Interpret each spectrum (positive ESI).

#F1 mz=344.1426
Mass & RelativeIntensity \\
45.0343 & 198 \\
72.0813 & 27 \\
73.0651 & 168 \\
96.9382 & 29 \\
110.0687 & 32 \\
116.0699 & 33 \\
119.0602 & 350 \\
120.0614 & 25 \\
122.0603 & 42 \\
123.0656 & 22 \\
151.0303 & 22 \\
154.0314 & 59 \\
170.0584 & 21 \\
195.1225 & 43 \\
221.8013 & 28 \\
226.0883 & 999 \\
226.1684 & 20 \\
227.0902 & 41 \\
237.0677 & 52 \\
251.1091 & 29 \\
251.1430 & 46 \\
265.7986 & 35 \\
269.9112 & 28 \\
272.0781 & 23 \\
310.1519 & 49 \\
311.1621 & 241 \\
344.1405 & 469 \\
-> Level 3: C18H21N3O2S | [M+H]+ | COCCCOc1ccnc(CSc2nc3ccccc3[nH]2)c1C or isomer. Compound class: Organoheterocyclic compounds / Benzimidazoles.
Annotated peaks: 45.0343 = C2H5O+; 73.0651 = C4H9O+; 119.0602 = C7H7N2+; 154.0314 = C7H8NOS+; 226.0883 = C11H16NO2S+; 344.1405 = precursor

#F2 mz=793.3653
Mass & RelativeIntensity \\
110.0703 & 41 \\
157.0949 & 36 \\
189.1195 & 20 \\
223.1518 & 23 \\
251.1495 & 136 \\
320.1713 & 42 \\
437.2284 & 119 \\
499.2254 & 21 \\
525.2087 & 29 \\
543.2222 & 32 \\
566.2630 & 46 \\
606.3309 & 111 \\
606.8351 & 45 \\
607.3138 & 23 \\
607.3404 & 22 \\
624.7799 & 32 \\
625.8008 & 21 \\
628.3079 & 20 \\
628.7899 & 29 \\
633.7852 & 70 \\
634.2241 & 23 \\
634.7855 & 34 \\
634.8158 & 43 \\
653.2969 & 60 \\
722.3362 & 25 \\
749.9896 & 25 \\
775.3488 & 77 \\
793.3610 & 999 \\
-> Not annotated.

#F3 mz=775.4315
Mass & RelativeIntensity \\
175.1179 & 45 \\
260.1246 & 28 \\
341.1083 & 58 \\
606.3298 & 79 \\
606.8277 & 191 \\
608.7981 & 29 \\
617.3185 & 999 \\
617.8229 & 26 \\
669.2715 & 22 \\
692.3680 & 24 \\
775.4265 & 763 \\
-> No confident match or formula.

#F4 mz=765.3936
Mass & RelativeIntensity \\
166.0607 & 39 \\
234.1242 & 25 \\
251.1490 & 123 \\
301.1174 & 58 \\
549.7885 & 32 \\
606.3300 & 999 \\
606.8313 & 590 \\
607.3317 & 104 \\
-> Unassigned.

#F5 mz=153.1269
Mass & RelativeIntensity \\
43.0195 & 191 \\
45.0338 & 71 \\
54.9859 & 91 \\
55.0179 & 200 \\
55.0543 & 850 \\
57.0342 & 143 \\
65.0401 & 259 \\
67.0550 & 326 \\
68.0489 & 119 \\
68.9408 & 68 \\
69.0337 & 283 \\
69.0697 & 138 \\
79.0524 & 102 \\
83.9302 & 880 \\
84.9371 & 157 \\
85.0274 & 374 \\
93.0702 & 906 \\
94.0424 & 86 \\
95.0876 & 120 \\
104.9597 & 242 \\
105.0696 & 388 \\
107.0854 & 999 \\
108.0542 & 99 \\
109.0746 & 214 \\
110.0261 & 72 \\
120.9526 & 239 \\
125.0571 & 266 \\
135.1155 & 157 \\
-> Composition C10H17O+; not identified further. (p = 1.00).
Annotated peaks: 45.0338 = C2H5O+; 55.0179 = C3H3O+ loss of C7H14; 55.0543 = C4H7+ loss of C6H10O; 57.0342 = C3H5O+ loss of C7H12; 67.0550 = C5H7+ loss of C5H10O; 69.0337 = C4H5O+ loss of C6H12; 69.0697 = C5H9+ loss of C5H8O; 93.0702 = C7H9+ loss of C3H8O; 105.0696 = C8H9+ loss of C2H8O; 107.0854 = C8H11+ loss of C2H6O; 135.1155 = C10H15+ loss of H2O

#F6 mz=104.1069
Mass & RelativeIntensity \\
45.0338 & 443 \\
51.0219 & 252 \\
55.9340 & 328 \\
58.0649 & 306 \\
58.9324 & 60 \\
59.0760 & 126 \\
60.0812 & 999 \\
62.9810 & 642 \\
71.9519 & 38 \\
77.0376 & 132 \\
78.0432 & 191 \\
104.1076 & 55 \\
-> Composition C5H14NO+; not identified further. Class: Organonitrogen compounds. Possibly formed in the source. (p = 1.00).
Annotated peaks: 45.0338 = C2H5O+ loss of C3H9N; 58.0649 = C3H8N+ loss of C2H6O; 60.0812 = C3H10N+ loss of C2H4O; 104.1076 = precursor

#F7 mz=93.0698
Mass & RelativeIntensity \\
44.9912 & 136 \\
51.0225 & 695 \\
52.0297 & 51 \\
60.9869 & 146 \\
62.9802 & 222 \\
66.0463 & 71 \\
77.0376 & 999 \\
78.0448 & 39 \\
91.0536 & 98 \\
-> Composition C7H9+; not identified further. (p = 1.00).
Annotated peaks: 51.0225 = C4H3+ loss of C3H6; 77.0376 = C6H5+ loss of CH4

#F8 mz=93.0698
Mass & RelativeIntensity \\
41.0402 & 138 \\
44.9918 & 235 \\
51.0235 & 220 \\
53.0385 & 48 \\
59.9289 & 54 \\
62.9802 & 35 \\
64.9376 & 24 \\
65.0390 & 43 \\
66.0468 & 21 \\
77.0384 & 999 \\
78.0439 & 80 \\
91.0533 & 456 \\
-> Composition C7H9+; not identified further. (p = 1.00).
Annotated peaks: 51.0235 = C4H3+ loss of C3H6; 53.0385 = C4H5+ loss of C3H4; 65.0390 = C5H5+ loss of C2H4; 77.0384 = C6H5+ loss of CH4

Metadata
Source: Homo sapiens
Mass spectrometer: 6545 Q-TOF LC/MS
Study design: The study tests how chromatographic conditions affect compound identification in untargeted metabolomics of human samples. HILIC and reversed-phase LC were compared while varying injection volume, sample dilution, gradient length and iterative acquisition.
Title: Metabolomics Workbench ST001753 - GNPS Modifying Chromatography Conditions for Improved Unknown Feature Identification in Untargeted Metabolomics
Tags: GNPS
Repository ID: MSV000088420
